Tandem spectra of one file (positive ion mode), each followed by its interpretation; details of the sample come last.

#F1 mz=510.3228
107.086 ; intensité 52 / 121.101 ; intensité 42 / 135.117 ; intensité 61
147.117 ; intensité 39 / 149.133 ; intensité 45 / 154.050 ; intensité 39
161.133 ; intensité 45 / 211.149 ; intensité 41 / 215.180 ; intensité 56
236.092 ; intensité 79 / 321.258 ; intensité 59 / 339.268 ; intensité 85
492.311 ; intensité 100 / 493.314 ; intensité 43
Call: Tentative composition C31H44NO5+. Elutes at 304 s.
Peak formulas, by exact mass: m/z 107.086 C8H11+; m/z 121.101 C9H13+; m/z 135.117 C10H15+; m/z 147.117 C11H15+; m/z 149.133 C11H17+; m/z 154.050 C7H8NO3+; m/z 161.133 C12H17+; m/z 211.149 C16H19+; m/z 215.180 C16H23+; m/z 236.092 C12H14NO4+; m/z 321.258 C24H33+ loss of C7H11NO5; m/z 339.268 C24H35O+ loss of C7H9NO4; m/z 492.311 C31H42NO4+ loss of H2O

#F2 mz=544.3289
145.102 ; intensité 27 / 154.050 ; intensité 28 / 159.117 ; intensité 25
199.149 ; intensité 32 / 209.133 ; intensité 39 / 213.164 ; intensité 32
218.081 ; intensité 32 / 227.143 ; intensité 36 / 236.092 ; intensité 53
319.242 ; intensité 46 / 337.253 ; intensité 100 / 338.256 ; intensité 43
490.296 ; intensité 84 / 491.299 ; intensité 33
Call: Likely formula C31H45NO7 ([M+H]+, ion C31H46NO7+). Class: Steroids and steroid derivatives. Elutes at 239 s.
Structure candidates for C31H45NO7 [M+H]+, most likely first: 19% CC(CCC(=O)Nc1ccc(O)c(C(=O)O)c1)C1CCC2C3C(O)CC4CC(O)CCC4(C)C3CC(O)C12C (in silico); 81% something else
Peak formulas, by exact mass: m/z 145.102 C11H13+; m/z 154.050 C7H8NO3+; m/z 159.117 C12H15+; m/z 199.149 C15H19+; m/z 209.133 C16H17+; m/z 213.164 C16H21+; m/z 218.081 C12H12NO3+; m/z 227.143 C16H19O+; m/z 236.092 C12H14NO4+; m/z 319.242 C24H31+; m/z 337.253 C24H33O+; m/z 490.296 C31H40NO4+ loss of 3 H2O

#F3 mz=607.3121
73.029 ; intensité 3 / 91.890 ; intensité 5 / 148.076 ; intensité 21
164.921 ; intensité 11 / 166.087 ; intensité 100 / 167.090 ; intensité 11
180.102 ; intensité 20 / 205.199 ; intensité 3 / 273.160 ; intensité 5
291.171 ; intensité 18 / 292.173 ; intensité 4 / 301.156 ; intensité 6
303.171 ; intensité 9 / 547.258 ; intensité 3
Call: Likely formula C33H42N4O7 ([M+H]+, ion C33H43N4O7+). Class: Tetrapyrroles and derivatives. Elutes at 234 s.
Peak formulas, by exact mass: m/z 148.076 C9H10NO+; m/z 166.087 C9H12NO2+; m/z 180.102 C10H14NO2+; m/z 273.160 C16H21N2O2+; m/z 291.171 C16H23N2O3+; m/z 301.156 C17H21N2O3+; m/z 303.171 C17H23N2O3+

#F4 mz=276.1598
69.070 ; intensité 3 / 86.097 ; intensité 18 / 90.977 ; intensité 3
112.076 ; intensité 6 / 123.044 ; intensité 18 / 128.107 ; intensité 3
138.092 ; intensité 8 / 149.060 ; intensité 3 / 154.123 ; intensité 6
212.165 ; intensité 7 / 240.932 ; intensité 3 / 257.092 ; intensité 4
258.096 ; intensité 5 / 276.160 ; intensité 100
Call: Likely formula C16H21NO3 ([M+H]+, ion C16H22NO3+). Elutes at 213 s.
Structure candidates for C16H21NO3 [M+H]+, most likely first: 21% O=C(C=CCCc1ccc(O)c(O)c1)N1CCCCC1 (in silico); 79% something else
Peak formulas, by exact mass: m/z 69.070 C5H9+; m/z 86.097 C5H12N+ loss of C11H10O3; m/z 112.076 C6H10NO+ loss of C10H12O2; m/z 123.044 C7H7O2+ loss of C9H15NO; m/z 128.107 C7H14NO+ loss of C9H8O2; m/z 138.092 C8H12NO+ loss of C8H10O2; m/z 149.060 C9H9O2+ loss of C7H13NO; m/z 154.123 C9H16NO+ loss of C7H6O2; m/z 276.160 C16H22NO3+ (precursor)

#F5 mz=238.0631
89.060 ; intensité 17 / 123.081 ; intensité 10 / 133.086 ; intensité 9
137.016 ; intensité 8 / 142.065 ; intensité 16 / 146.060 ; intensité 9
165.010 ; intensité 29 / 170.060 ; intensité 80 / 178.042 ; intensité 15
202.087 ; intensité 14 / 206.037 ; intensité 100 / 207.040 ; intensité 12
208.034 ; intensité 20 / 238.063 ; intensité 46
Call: Likely formula C12H12ClNO2 ([M+H]+, ion C12H13ClNO2+). Elutes at 222 s.
Peak formulas, by exact mass: m/z 123.081 C8H11O+ loss of C4H2ClNO; m/z 137.016 C8H6Cl+ loss of C4H7NO2; m/z 142.065 C10H8N+ loss of C2H5ClO2; m/z 146.060 C9H8NO+ loss of C3H5ClO; m/z 165.010 C9H6ClO+ loss of C3H7NO; m/z 170.060 C11H8NO+ loss of CH5ClO; m/z 178.042 C10H9ClN+ loss of C2H4O2; m/z 202.087 C12H12NO2+ loss of HCl; m/z 206.037 C11H9ClNO+ loss of CH4O; m/z 238.063 C12H13ClNO2+ (precursor)

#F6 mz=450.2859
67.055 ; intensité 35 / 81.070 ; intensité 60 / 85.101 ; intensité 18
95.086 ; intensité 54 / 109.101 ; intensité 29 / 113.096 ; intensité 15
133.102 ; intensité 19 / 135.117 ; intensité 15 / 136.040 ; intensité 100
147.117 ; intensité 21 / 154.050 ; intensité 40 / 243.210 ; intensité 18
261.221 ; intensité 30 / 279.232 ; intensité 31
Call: The ion is C25H40NO6+. Elutes at 293 s.
Peak formulas, by exact mass: m/z 67.055 C5H7+; m/z 81.070 C6H9+; m/z 85.101 C6H13+; m/z 95.086 C7H11+; m/z 109.101 C8H13+; m/z 113.096 C7H13O+; m/z 133.102 C10H13+; m/z 135.117 C10H15+; m/z 136.040 C7H6NO2+; m/z 147.117 C11H15+; m/z 154.050 C7H8NO3+; m/z 243.210 C18H27+; m/z 261.221 C18H29O+ loss of C7H11NO5; m/z 279.232 C18H31O2+ loss of C7H9NO4

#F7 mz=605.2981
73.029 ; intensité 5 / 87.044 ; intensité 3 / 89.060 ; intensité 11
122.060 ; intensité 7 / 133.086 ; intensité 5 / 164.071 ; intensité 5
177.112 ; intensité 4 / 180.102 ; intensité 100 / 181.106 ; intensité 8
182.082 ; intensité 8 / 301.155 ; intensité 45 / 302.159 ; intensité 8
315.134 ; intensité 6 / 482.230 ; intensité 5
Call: Likely formula C33H40N4O7 ([M+H]+, ion C33H41N4O7+). Elutes at 216 s.
Peak formulas, by exact mass: m/z 73.029 C3H5O2+; m/z 122.060 C7H8NO+; m/z 164.071 C9H10NO2+; m/z 180.102 C10H14NO2+; m/z 182.082 C9H12NO3+; m/z 301.155 C17H21N2O3+; m/z 315.134 C17H19N2O4+; m/z 482.230 C26H32N3O6+ loss of C7H9NO

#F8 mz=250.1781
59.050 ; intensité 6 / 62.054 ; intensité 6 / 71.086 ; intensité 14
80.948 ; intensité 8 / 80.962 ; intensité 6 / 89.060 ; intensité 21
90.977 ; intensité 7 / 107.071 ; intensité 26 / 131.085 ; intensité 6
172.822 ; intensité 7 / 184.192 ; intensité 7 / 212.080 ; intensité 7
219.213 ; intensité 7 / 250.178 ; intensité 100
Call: The ion is C13H25NNaO2+. This ion alone may not settle the call. Elutes at 301 s.
Peak formulas, by exact mass: m/z 59.050 C3H7O+ loss of C10H18NNaO; m/z 71.086 C5H11+ loss of C8H14NNaO2; m/z 131.085 C10H11+ loss of C3H14NNaO2; m/z 250.178 C13H25NNaO2+ (precursor)

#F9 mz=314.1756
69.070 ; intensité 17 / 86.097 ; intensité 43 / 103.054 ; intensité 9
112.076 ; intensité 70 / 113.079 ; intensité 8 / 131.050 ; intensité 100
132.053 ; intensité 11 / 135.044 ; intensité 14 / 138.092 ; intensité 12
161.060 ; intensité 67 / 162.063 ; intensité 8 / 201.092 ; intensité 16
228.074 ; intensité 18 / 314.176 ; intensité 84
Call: The ion is C19H24NO3+. Class: Benzodioxoles. Elutes at 298 s.
Peak formulas, by exact mass: m/z 69.070 C5H9+; m/z 86.097 C5H12N+; m/z 103.054 C8H7+; m/z 112.076 C6H10NO+; m/z 131.050 C9H7O+ loss of C10H17NO2; m/z 135.044 C8H7O2+ loss of C11H17NO; m/z 138.092 C8H12NO+ loss of C11H12O2; m/z 161.060 C10H9O2+ loss of C9H15NO; m/z 201.092 C13H13O2+ loss of C6H11NO; m/z 314.176 C19H24NO3+ (precursor)

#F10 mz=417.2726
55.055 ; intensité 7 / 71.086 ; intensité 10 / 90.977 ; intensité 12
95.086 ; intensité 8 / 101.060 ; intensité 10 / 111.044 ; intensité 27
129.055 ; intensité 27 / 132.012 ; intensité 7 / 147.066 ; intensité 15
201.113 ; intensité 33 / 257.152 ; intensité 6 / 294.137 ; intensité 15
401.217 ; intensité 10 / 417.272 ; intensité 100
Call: The ion is C22H38N2NaO4+. This ion alone may not settle the call. Elutes at 230 s.
Peak formulas, by exact mass: m/z 55.055 C4H7+; m/z 71.086 C5H11+; m/z 95.086 C7H11+; m/z 101.060 C5H9O2+; m/z 111.044 C6H7O2+; m/z 129.055 C6H9O3+; m/z 147.066 C6H11O4+; m/z 201.113 C10H17O4+; m/z 257.152 C15H22NaO2+ loss of C7H16N2O2; m/z 417.272 C22H38N2NaO4+ (precursor)

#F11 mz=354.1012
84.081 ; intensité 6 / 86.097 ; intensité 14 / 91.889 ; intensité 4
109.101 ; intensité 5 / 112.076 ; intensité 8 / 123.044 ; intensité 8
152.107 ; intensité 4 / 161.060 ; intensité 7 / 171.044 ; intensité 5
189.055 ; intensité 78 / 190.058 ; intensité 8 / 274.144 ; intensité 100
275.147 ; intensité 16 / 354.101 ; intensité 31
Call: Likely formula C16H19NO6S ([M+H]+, ion C16H20NO6S+). Elutes at 209 s.
Structure candidates for C16H19NO6S [M+H]+, most likely first: 8% O=C(C=CC=Cc1ccc(O)c(OS(=O)(=O)O)c1)N1CCCCC1 (in silico); 7% O=C(C=CC=Cc1ccc(OS(=O)(=O)O)c(O)c1)N1CCCCC1 (in silico); 85% something else
Peak formulas, by exact mass: m/z 84.081 C5H10N+; m/z 86.097 C5H12N+; m/z 109.101 C8H13+; m/z 112.076 C6H10NO+; m/z 123.044 C7H7O2+; m/z 152.107 C9H14NO+; m/z 161.060 C10H9O2+ loss of C6H11NO4S; m/z 171.044 C11H7O2+ loss of C5H13NO4S; m/z 189.055 C11H9O3+ loss of C5H11NO3S; m/z 274.144 C16H20NO3+ loss of SO3; m/z 354.101 C16H20NO6S+ (precursor)

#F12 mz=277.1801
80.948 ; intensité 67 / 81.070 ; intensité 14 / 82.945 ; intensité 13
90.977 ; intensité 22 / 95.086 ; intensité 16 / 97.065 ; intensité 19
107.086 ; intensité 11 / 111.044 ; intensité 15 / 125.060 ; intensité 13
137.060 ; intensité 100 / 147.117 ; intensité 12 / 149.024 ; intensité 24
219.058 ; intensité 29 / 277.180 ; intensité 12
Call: The ion is C17H25O3+. Possibly formed in the source. Elutes at 264 s.
Peak formulas, by exact mass: m/z 81.070 C6H9+ loss of C11H16O3; m/z 95.086 C7H11+ loss of C10H14O3; m/z 97.065 C6H9O+ loss of C11H16O2; m/z 107.086 C8H11+ loss of C9H14O3; m/z 111.044 C6H7O2+ loss of C11H18O; m/z 125.060 C7H9O2+ loss of C10H16O; m/z 137.060 C8H9O2+ loss of C9H16O; m/z 147.117 C11H15+ loss of C6H10O3; m/z 149.024 C8H5O3+ loss of C9H20; m/z 277.180 C17H25O3+ (precursor)

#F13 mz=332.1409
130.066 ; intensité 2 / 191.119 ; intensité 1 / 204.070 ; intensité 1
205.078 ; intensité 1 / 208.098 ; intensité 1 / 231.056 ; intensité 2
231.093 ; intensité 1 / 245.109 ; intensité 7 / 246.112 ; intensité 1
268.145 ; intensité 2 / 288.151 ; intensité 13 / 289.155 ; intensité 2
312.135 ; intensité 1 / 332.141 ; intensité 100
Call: Likely formula C17H18FN3O3 ([M+H]+, ion C17H19FN3O3+). Class: Quinolines and derivatives. Elutes at 186 s.
Peak formulas, by exact mass: m/z 205.078 C11H10FN2O+ loss of C6H9NO2; m/z 208.098 C11H14NO3+ loss of C6H5FN2; m/z 231.056 C12H8FN2O2+ loss of C5H11NO; m/z 268.145 C16H18N3O+ loss of CHFO2; m/z 288.151 C16H19FN3O+ loss of CO2; m/z 312.135 C17H18N3O3+ loss of HF; m/z 332.141 C17H19FN3O3+ (precursor)

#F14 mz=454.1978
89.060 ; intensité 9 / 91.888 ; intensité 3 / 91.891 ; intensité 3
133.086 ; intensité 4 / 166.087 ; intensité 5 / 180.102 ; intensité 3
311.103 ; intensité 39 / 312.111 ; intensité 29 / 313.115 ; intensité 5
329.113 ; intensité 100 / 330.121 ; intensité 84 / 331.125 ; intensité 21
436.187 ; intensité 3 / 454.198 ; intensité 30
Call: Tentative composition C24H28N3O6+. This ion alone may not settle the call. Elutes at 191 s.
Peak formulas, by exact mass: m/z 166.087 C9H12NO2+; m/z 311.103 C17H15N2O4+ loss of C7H13NO2; m/z 312.111 C17H16N2O4+•; m/z 329.113 C17H17N2O5+ loss of C7H11NO; m/z 330.121 C17H18N2O5+•; m/z 454.198 C24H28N3O6+ (precursor)

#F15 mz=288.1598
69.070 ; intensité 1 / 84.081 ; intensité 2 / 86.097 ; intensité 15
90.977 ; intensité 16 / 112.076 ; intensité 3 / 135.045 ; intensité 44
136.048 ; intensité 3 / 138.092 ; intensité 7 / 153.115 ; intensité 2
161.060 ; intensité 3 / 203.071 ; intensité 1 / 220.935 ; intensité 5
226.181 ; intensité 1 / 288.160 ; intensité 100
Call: [M+H]+, C17H21NO3, O=C(C=CCCc1ccc2c(c1)OCO2)N1CCCCC1, Piperanine [level 2]. Elutes at 272 s.
Peak formulas, by exact mass: m/z 69.070 C5H9+; m/z 84.081 C5H10N+ tetrahydropyridinium (piperidine type); m/z 86.097 C5H12N+; m/z 112.076 C6H10NO+ loss of C11H12O2; m/z 135.045 C8H7O2+ methylenedioxybenzyl or methoxybenzoyl; m/z 138.092 C8H12NO+ loss of C9H10O2; m/z 161.060 C10H9O2+ loss of C7H13NO; m/z 203.071 C12H11O3+ loss of C5H11N; m/z 288.160 C17H22NO3+ (precursor)

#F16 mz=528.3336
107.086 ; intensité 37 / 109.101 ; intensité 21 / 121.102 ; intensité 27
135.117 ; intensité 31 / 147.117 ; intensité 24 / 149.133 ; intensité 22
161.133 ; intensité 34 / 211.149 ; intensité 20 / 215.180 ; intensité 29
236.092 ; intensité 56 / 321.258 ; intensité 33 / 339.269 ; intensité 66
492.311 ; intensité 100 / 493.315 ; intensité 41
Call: Likely formula C31H45NO6 ([M+H]+, ion C31H46NO6+). Class: Steroids and steroid derivatives. Elutes at 312 s.
Structure candidates for C31H45NO6 [M+H]+, most likely first: 18% CC(CCC(=O)Nc1ccc(O)c(C(=O)O)c1)C1CCC2C3CCC4CC(O)CCC4(C)C3CC(O)C12C (in silico); 6% CC(CCC(=O)Nc1ccc(O)c(C(=O)O)c1)C1CCC2C3C(O)CC4CC(O)CCC4(C)C3CCC12C; 76% something else
Peak formulas, by exact mass: m/z 107.086 C8H11+; m/z 109.101 C8H13+; m/z 121.102 C9H13+; m/z 135.117 C10H15+; m/z 147.117 C11H15+; m/z 149.133 C11H17+; m/z 161.133 C12H17+; m/z 211.149 C16H19+; m/z 215.180 C16H23+; m/z 236.092 C12H14NO4+; m/z 321.258 C24H33+; m/z 339.269 C24H35O+ loss of C7H11NO5; m/z 492.311 C31H42NO4+ loss of 2 H2O

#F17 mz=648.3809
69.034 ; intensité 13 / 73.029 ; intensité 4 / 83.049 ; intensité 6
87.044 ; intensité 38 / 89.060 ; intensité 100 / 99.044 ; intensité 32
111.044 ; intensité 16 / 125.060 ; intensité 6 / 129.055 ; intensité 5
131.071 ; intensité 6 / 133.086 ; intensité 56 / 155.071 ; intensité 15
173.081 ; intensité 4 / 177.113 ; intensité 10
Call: Likely formula C28H54O15 ([M+NH4]+, ion C28H58NO15+). Elutes at 165 s.
Structure candidates for C28H54O15 [M+NH4]+, most likely first: 14% OCCOCCOCCOCCOCCOCCOC1COC2C(OCCOCCOCCOCCOCCO)COC12 (in silico); 86% something else
Peak formulas, by exact mass: m/z 69.034 C4H5O+; m/z 73.029 C3H5O2+; m/z 83.049 C5H7O+; m/z 87.044 C4H7O2+; m/z 89.060 C4H9O2+; m/z 99.044 C5H7O2+; m/z 111.044 C6H7O2+; m/z 125.060 C7H9O2+; m/z 129.055 C6H9O3+; m/z 131.071 C6H11O3+; m/z 133.086 C6H13O3+; m/z 155.071 C8H11O3+; m/z 173.081 C8H13O4+; m/z 177.113 C8H17O4+

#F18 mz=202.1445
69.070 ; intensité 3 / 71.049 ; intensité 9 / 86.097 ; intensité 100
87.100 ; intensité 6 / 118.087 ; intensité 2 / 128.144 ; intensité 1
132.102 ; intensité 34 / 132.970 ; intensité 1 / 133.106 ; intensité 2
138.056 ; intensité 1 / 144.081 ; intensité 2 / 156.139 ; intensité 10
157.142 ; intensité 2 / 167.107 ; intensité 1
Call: Likely formula C10H19NO3 ([M+H]+, ion C10H20NO3+). Class: Carboxylic acids and derivatives. Elutes at 184 s.
Peak formulas, by exact mass: m/z 71.049 C4H7O+ loss of C6H13NO2; m/z 86.097 C5H12N+ loss of C5H8O3; m/z 132.102 C6H14NO2+ loss of C4H6O; m/z 156.139 C9H18NO+ loss of CH2O2

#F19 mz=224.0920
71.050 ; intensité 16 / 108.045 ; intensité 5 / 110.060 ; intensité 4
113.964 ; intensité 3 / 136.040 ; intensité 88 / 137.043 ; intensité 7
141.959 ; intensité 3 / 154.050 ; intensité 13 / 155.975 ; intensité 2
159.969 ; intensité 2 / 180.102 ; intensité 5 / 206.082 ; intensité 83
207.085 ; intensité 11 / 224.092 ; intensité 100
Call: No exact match. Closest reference: N-Acetyl Mesalazine, CC(=O)Nc1ccc(O)c(C(=O)O)c1 ([M+H]+ 196.0604), shifted by +28.0313 (+C2H4). Formula C11H13NO4, [M+H]+. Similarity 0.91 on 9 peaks. Elutes at 176 s.
Peak formulas, by exact mass: m/z 108.045 C6H6NO+ loss of C5H8O3; m/z 136.040 C7H6NO2+ loss of C4H8O2; m/z 154.050 C7H8NO3+ loss of C4H6O; m/z 180.102 C10H14NO2+ loss of CO2; m/z 206.082 C11H12NO3+ loss of H2O; m/z 224.092 C11H14NO4+ (precursor)

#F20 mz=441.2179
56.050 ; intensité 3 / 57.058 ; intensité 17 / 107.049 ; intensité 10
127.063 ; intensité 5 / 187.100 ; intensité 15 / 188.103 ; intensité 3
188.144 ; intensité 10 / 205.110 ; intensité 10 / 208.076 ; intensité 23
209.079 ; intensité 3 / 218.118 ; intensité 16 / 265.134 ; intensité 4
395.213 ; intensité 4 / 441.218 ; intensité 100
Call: Likely formula C28H28N2O3 ([M+H]+, ion C28H29N2O3+). Elutes at 214 s.
Peak formulas, by exact mass: m/z 56.050 C3H6N+; m/z 107.049 C7H7O+; m/z 187.100 C12H13NO+•; m/z 188.144 C13H18N+; m/z 205.110 C12H15NO2+•; m/z 208.076 C14H10NO+; m/z 218.118 C13H16NO2+; m/z 265.134 C17H17N2O+ loss of C11H12O2; m/z 395.213 C27H27N2O+ loss of CH2O2; m/z 441.218 C28H29N2O3+ (precursor)

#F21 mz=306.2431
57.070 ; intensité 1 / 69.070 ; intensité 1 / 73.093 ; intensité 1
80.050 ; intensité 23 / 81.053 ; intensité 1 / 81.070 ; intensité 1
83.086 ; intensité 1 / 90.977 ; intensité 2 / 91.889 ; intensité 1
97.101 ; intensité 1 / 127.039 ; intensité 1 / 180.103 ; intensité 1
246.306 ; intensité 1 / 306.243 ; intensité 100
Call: The ion is C19H32NO2+. Elutes at 226 s.
Peak formulas, by exact mass: m/z 57.070 C4H9+; m/z 69.070 C5H9+; m/z 80.050 C5H6N+; m/z 97.101 C7H13+; m/z 180.103 C10H14NO2+ loss of C9H18; m/z 306.243 C19H32NO2+ (precursor)

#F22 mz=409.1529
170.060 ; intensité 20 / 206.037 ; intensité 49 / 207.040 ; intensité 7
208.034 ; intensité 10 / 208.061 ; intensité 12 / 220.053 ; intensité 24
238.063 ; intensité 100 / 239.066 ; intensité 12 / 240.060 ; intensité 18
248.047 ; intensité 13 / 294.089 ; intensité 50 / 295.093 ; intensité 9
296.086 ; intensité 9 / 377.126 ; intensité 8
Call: amlodipine, CCOC(=O)C1=C(COCCN)NC(C)=C(C(=O)OC)C1c1ccccc1Cl; C20H25ClN2O5, [M+H]+. No standard was run. Elutes at 222 s.
Structure candidates for C20H25ClN2O5 [M+H]+, most likely first: 99% amlodipine, CCOC(=O)C1=C(COCCN)NC(C)=C(C(=O)OC)C1c1ccccc1Cl; 1% something else
Peak formulas, by exact mass: m/z 170.060 C11H8NO+; m/z 206.037 C11H9ClNO+; m/z 208.061 C10H10NO4+; m/z 220.053 C12H11ClNO+ loss of C8H15NO4; m/z 238.063 C12H13ClNO2+ loss of C8H13NO3; m/z 248.047 C13H11ClNO2+ loss of C7H15NO3; m/z 294.089 C15H17ClNO3+ loss of C5H9NO2; m/z 377.126 C19H22ClN2O4+ loss of CH4O

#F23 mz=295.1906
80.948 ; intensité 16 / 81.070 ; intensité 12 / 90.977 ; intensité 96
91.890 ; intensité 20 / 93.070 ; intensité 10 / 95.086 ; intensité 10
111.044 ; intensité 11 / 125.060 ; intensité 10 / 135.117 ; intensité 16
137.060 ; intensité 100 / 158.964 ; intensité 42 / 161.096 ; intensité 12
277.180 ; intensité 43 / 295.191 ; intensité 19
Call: The ion is C17H27O4+. Possibly formed in the source. Elutes at 262 s.
Peak formulas, by exact mass: m/z 81.070 C6H9+; m/z 93.070 C7H9+; m/z 95.086 C7H11+; m/z 111.044 C6H7O2+ loss of C11H20O2; m/z 125.060 C7H9O2+ loss of C10H18O2; m/z 135.117 C10H15+ loss of C7H12O4; m/z 137.060 C8H9O2+ loss of C9H18O2; m/z 161.096 C11H13O+ loss of C6H14O3; m/z 277.180 C17H25O3+ loss of H2O; m/z 295.191 C17H27O4+ (precursor)

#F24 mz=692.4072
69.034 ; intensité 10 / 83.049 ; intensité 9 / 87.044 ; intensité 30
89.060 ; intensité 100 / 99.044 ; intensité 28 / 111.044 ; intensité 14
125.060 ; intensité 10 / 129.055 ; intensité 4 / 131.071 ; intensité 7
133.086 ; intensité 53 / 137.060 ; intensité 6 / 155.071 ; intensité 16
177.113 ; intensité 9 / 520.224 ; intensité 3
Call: Likely formula C30H58O16 ([M+NH4]+, ion C30H62NO16+). Elutes at 169 s.
Peak formulas, by exact mass: m/z 69.034 C4H5O+; m/z 83.049 C5H7O+; m/z 87.044 C4H7O2+; m/z 89.060 C4H9O2+; m/z 99.044 C5H7O2+; m/z 111.044 C6H7O2+; m/z 125.060 C7H9O2+; m/z 131.071 C6H11O3+; m/z 133.086 C6H13O3+; m/z 137.060 C8H9O2+; m/z 155.071 C8H11O3+; m/z 177.113 C8H17O4+

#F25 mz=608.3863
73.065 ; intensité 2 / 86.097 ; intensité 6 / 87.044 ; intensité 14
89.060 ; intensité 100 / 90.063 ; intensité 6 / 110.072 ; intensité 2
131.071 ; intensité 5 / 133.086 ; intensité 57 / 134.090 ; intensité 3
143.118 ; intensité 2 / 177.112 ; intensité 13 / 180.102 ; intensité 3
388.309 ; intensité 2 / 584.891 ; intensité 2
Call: The ion is C26H58NO14+. Class: Organooxygen compounds. Elutes at 167 s.
Peak formulas, by exact mass: m/z 87.044 C4H7O2+; m/z 89.060 C4H9O2+; m/z 131.071 C6H11O3+; m/z 133.086 C6H13O3+; m/z 177.112 C8H17O4+

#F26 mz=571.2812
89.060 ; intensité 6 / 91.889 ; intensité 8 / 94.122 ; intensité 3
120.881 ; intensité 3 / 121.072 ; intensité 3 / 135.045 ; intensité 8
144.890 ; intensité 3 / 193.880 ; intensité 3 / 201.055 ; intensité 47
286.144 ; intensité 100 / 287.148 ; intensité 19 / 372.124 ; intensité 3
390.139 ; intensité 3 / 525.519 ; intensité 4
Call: The ion is C34H39N2O6+. Class: Benzodioxoles. Elutes at 277 s.
Peak formulas, by exact mass: m/z 135.045 C8H7O2+; m/z 201.055 C12H9O3+; m/z 286.144 C17H20NO3+

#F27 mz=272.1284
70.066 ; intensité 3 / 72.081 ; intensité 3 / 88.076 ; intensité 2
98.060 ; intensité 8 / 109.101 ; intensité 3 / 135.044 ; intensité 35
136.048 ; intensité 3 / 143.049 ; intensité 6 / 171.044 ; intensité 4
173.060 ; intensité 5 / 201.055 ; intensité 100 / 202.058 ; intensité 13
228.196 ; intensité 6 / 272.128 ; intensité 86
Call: Formula C16H17NO3, ion [M+H]+. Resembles Piperyline (O=C(C=CC=Cc1ccc2c(c1)OCO2)N1CCCC1) but not peak for peak; possibly an isomer. (Organoheterocyclic compounds / Benzodioxoles). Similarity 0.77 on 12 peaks. Elutes at 255 s.
Peak formulas, by exact mass: m/z 98.060 C5H8NO+ loss of C11H10O2; m/z 135.044 C8H7O2+ loss of C8H11NO; m/z 143.049 C10H7O+ loss of C6H11NO2; m/z 171.044 C11H7O2+ loss of C5H11NO; m/z 173.060 C11H9O2+ loss of C5H9NO; m/z 201.055 C12H9O3+ loss of C4H9N; m/z 272.128 C16H18NO3+ (precursor)

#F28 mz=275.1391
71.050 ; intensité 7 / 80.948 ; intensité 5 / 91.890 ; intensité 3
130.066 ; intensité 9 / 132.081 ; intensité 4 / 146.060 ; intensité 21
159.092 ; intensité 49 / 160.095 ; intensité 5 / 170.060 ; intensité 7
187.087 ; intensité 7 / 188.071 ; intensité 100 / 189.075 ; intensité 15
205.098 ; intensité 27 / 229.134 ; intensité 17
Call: Likely formula C15H18N2O3 ([M+H]+, ion C15H19N2O3+). Class: Carboxylic acids and derivatives. Elutes at 203 s.
Structure candidates for C15H18N2O3 [M+H]+, most likely first: 7% 3-(1H-indol-3-yl)-2-(2-methylpropanamido)propanoic acid, CC(C)C(=O)NC(Cc1c[nH]c2ccccc12)C(=O)O; 5% C4:0 N-Acyl Tryptophan, CCCC(=O)NC(Cc1c[nH]c2ccccc12)C(=O)O (in silico); 88% something else
Peak formulas, by exact mass: m/z 71.050 C4H7O+; m/z 130.066 C9H8N+ loss of C6H11NO3; m/z 132.081 C9H10N+ loss of C6H9NO3; m/z 146.060 C9H8NO+ loss of C6H11NO2; m/z 159.092 C10H11N2+ loss of C5H8O3; m/z 170.060 C11H8NO+ loss of C4H11NO2; m/z 187.087 C11H11N2O+ loss of C4H8O2; m/z 188.071 C11H10NO2+ loss of C4H9NO; m/z 205.098 C11H13N2O2+ loss of C4H6O; m/z 229.134 C14H17N2O+ loss of CH2O2

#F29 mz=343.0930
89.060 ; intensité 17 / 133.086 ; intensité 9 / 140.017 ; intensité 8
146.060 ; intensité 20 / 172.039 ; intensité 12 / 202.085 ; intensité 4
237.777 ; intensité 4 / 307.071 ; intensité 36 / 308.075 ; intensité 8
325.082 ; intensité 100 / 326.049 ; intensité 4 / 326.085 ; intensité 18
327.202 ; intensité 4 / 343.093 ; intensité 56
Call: The ion is C17H15N2O6+. Elutes at 171 s.
Peak formulas, by exact mass: m/z 146.060 C9H8NO+ loss of C8H7NO5; m/z 172.039 C10H6NO2+ loss of C7H9NO4; m/z 307.071 C17H11N2O4+ loss of 2 H2O; m/z 325.082 C17H13N2O5+ loss of H2O; m/z 343.093 C17H15N2O6+ (precursor)

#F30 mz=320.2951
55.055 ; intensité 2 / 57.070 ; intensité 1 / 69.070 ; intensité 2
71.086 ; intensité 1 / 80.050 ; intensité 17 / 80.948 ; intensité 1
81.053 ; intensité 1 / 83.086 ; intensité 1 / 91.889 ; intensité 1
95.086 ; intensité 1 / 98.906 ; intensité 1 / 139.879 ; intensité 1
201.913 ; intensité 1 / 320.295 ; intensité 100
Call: Likely formula C21H38NO ([M]+, ion C21H38NO+). Class: Pyridines and derivatives. Elutes at 253 s.
Structure candidates for C21H38NO [M]+, most likely first: 16% 16-pyridin-1-ium-1-ylhexadecan-1-ol, OCCCCCCCCCCCCCCCC[n+]1ccccc1; 84% something else
Peak formulas, by exact mass: m/z 55.055 C4H7+; m/z 57.070 C4H9+; m/z 69.070 C5H9+; m/z 80.050 C5H6N+; m/z 83.086 C6H11+; m/z 320.295 C21H38NO+ (precursor)

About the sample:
Species: Homo sapiens
MS platform: Q Exactive
Preparation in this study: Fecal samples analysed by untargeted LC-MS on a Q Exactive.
Material: feces
Clinical group: inflammatory bowel disease
Title: IBD Stool Samples Metabolomics
